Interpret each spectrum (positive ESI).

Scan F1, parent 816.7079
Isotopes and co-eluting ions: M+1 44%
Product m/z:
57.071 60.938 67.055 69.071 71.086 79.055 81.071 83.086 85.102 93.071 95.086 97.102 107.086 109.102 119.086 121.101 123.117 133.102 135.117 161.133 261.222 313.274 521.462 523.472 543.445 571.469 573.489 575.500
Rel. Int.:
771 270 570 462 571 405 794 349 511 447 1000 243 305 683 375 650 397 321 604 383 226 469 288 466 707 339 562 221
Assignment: Lipid: TG 48:4 (C51H90O6, [M+NH4]+). RT 13.9 min.
Annotated peaks: 57.071 = C4H9+ | 67.055 = C5H7+ | 69.071 = C5H9+ | 71.086 = C5H11+ | 79.055 = C6H7+ | 81.071 = C6H9+ | 83.086 = C6H11+ | 85.102 = C6H13+ | 93.071 = C7H9+ | 95.086 = C7H11+ | 97.102 = C7H13+ | 107.086 = C8H11+ | 109.102 = C8H13+ | 119.086 = C9H11+ | 121.101 = C9H13+ | 123.117 = C9H15+ | 133.102 = C10H13+ | 135.117 = C10H15+ | 161.133 = C12H17+ | 261.222 = C18H29O+ | 543.445 = C35H59O4+ | 573.489 = C37H65O4+

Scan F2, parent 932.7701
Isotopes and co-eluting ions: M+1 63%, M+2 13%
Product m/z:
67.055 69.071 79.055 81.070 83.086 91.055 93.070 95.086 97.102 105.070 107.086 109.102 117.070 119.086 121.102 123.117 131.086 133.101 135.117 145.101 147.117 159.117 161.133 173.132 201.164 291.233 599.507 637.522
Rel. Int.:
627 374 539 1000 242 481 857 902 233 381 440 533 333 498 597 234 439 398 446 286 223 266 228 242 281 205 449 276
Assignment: Lipid: TG 57:9 (C60H98O6, [M+NH4]+). RT 13.9 min.
Annotated peaks: 67.055 = C5H7+ | 69.071 = C5H9+ | 79.055 = C6H7+ | 81.070 = C6H9+ | 83.086 = C6H11+ | 91.055 = C7H7+ | 93.070 = C7H9+ | 95.086 = C7H11+ | 97.102 = C7H13+ | 105.070 = C8H9+ | 107.086 = C8H11+ | 109.102 = C8H13+ | 117.070 = C9H9+ | 119.086 = C9H11+ | 121.102 = C9H13+ | 123.117 = C9H15+ | 131.086 = C10H11+ | 133.101 = C10H13+ | 135.117 = C10H15+ | 145.101 = C11H13+ | 147.117 = C11H15+ | 159.117 = C12H15+ | 161.133 = C12H17+ | 173.132 = C13H17+ | 201.164 = C15H21+ | 291.233 = C19H31O2+ | 599.507 = C39H67O4+ | 637.522 = C42H69O4+

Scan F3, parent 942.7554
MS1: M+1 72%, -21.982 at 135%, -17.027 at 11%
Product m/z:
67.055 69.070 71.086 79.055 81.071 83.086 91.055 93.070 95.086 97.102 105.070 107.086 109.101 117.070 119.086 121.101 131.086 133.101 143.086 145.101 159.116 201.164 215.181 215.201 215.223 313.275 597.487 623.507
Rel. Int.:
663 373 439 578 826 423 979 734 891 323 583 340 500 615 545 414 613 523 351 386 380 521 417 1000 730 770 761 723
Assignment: Ion C61H100NO6+, likely [M+NH4]+ of C61H96O6; structure open. Likely class: Glycerolipids. RT 13.9 min.
Annotated peaks: 67.055 = C5H7+ | 69.070 = C5H9+ | 71.086 = C5H11+ | 79.055 = C6H7+ | 81.071 = C6H9+ | 83.086 = C6H11+ | 91.055 = C7H7+ | 93.070 = C7H9+ | 95.086 = C7H11+ | 97.102 = C7H13+ | 105.070 = C8H9+ | 107.086 = C8H11+ | 109.101 = C8H13+ | 117.070 = C9H9+ | 119.086 = C9H11+ | 121.101 = C9H13+ | 131.086 = C10H11+ | 133.101 = C10H13+ | 143.086 = C11H11+ | 145.101 = C11H13+ | 201.164 = C15H21+ | 215.181 = C16H23+ | 215.201 = C13H27O2+ | 313.275 = C19H37O3+ | 623.507 = C41H67O4+

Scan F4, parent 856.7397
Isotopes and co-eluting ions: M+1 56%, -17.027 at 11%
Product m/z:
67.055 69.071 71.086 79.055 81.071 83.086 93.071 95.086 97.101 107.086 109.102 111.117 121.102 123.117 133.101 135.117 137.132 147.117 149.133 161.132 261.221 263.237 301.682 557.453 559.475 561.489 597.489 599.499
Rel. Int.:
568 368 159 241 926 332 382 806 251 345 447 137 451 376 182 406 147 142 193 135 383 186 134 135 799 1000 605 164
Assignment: Lipid: TG 51:5 (C54H94O6, [M+NH4]+). RT 13.9 min.
Annotated peaks: 67.055 = C5H7+ | 69.071 = C5H9+ | 71.086 = C5H11+ | 79.055 = C6H7+ | 81.071 = C6H9+ | 83.086 = C6H11+ | 93.071 = C7H9+ | 95.086 = C7H11+ | 97.101 = C7H13+ | 107.086 = C8H11+ | 109.102 = C8H13+ | 111.117 = C8H15+ | 121.102 = C9H13+ | 123.117 = C9H15+ | 133.101 = C10H13+ | 135.117 = C10H15+ | 137.132 = C10H17+ | 147.117 = C11H15+ | 149.133 = C11H17+ | 559.475 = C36H63O4+ | 561.489 = C36H65O4+ | 597.489 = C39H65O4+

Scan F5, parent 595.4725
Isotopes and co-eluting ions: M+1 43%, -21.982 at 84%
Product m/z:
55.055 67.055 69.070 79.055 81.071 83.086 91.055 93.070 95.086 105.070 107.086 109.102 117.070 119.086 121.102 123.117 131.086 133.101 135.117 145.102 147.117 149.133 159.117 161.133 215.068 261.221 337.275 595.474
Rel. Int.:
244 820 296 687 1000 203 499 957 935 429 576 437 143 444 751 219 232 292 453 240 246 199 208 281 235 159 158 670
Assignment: The ion is C39H63O4+. Likely class: Glycerolipids. RT 14.0 min.
Annotated peaks: 55.055 = C4H7+ | 67.055 = C5H7+ | 69.070 = C5H9+ | 79.055 = C6H7+ | 81.071 = C6H9+ | 83.086 = C6H11+ | 91.055 = C7H7+ | 93.070 = C7H9+ | 95.086 = C7H11+ | 105.070 = C8H9+ | 107.086 = C8H11+ | 109.102 = C8H13+ | 117.070 = C9H9+ | 119.086 = C9H11+ | 121.102 = C9H13+ | 123.117 = C9H15+ | 131.086 = C10H11+ | 133.101 = C10H13+ | 135.117 = C10H15+ | 145.102 = C11H13+ | 147.117 = C11H15+ | 149.133 = C11H17+ | 159.117 = C12H15+ | 161.133 = C12H17+ | 337.275 = C21H37O3+ | 595.474 = C39H63O4+ (precursor)

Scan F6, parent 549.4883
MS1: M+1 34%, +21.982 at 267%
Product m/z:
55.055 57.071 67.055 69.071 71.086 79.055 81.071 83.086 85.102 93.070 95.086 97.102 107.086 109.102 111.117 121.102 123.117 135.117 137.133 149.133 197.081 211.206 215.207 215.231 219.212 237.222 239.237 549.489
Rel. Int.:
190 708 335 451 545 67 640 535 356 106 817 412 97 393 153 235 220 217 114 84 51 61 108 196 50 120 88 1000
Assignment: The ion is C35H65O4+. Likely class: Glycerolipids. RT 14.0 min.
Annotated peaks: 55.055 = C4H7+ | 57.071 = C4H9+ | 67.055 = C5H7+ | 69.071 = C5H9+ | 71.086 = C5H11+ | 79.055 = C6H7+ | 81.071 = C6H9+ | 83.086 = C6H11+ | 85.102 = C6H13+ | 93.070 = C7H9+ | 95.086 = C7H11+ | 97.102 = C7H13+ | 107.086 = C8H11+ | 109.102 = C8H13+ | 111.117 = C8H15+ | 121.102 = C9H13+ | 123.117 = C9H15+ | 135.117 = C10H15+ | 137.133 = C10H17+ | 149.133 = C11H17+ | 197.081 = C10H13O4+ | 211.206 = C14H27O+ | 219.212 = C16H27+ | 237.222 = C16H29O+ | 239.237 = C16H31O+ | 549.489 = C35H65O4+ (precursor)

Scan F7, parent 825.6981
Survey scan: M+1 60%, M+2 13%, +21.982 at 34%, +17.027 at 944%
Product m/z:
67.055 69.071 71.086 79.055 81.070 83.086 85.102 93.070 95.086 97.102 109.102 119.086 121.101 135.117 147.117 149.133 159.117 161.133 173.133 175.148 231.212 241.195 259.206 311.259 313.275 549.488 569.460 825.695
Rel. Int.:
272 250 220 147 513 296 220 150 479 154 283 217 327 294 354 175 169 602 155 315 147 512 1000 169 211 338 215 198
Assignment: Ion C53H93O6+, likely [M+H]+ of C53H92O6; structure open. Likely class: Glycerolipids. RT 14.0 min.
Annotated peaks: 67.055 = C5H7+ | 69.071 = C5H9+ | 71.086 = C5H11+ | 79.055 = C6H7+ | 81.070 = C6H9+ | 83.086 = C6H11+ | 85.102 = C6H13+ | 93.070 = C7H9+ | 95.086 = C7H11+ | 97.102 = C7H13+ | 109.102 = C8H13+ | 119.086 = C9H11+ | 121.101 = C9H13+ | 135.117 = C10H15+ | 147.117 = C11H15+ | 149.133 = C11H17+ | 159.117 = C12H15+ | 161.133 = C12H17+ | 173.133 = C13H17+ | 175.148 = C13H19+ | 231.212 = C17H27+ | 241.195 = C18H25+ | 259.206 = C18H27O+ | 311.259 = C19H35O3+ | 313.275 = C19H37O3+ | 569.460 = C37H61O4+ | 825.695 = C53H93O6+ (precursor)

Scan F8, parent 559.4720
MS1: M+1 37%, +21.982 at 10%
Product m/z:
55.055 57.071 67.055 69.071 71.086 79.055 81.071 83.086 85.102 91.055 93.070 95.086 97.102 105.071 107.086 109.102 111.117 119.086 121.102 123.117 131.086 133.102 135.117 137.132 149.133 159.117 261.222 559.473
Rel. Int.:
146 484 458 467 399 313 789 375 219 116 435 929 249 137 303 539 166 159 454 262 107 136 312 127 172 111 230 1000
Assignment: Ion formula probably C36H63O4+. RT 13.9 min.
Annotated peaks: 55.055 = C4H7+ | 57.071 = C4H9+ | 67.055 = C5H7+ | 69.071 = C5H9+ | 71.086 = C5H11+ | 79.055 = C6H7+ | 81.071 = C6H9+ | 83.086 = C6H11+ | 85.102 = C6H13+ | 91.055 = C7H7+ | 93.070 = C7H9+ | 95.086 = C7H11+ | 97.102 = C7H13+ | 105.071 = C8H9+ | 107.086 = C8H11+ | 109.102 = C8H13+ | 111.117 = C8H15+ | 119.086 = C9H11+ | 121.102 = C9H13+ | 123.117 = C9H15+ | 131.086 = C10H11+ | 133.102 = C10H13+ | 135.117 = C10H15+ | 137.132 = C10H17+ | 149.133 = C11H17+ | 159.117 = C12H15+ | 261.222 = C18H29O+ | 559.473 = C36H63O4+ (precursor)

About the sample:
Species: Danio rerio
Instrument: Thermo Q Exactive HF-X Orbitrap
Preparation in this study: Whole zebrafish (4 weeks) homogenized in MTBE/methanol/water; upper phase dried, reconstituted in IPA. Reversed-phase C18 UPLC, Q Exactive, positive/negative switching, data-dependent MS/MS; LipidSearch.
Run details: time: 4 weeks; method: reversed phase C18, positive/negative switching, lipidomics; material: muscle; genotype: wild type; chromatography: Reversed phase; ACQUITY UPLC BEH C18 (100 x 2.1mm,1.7um)
Project: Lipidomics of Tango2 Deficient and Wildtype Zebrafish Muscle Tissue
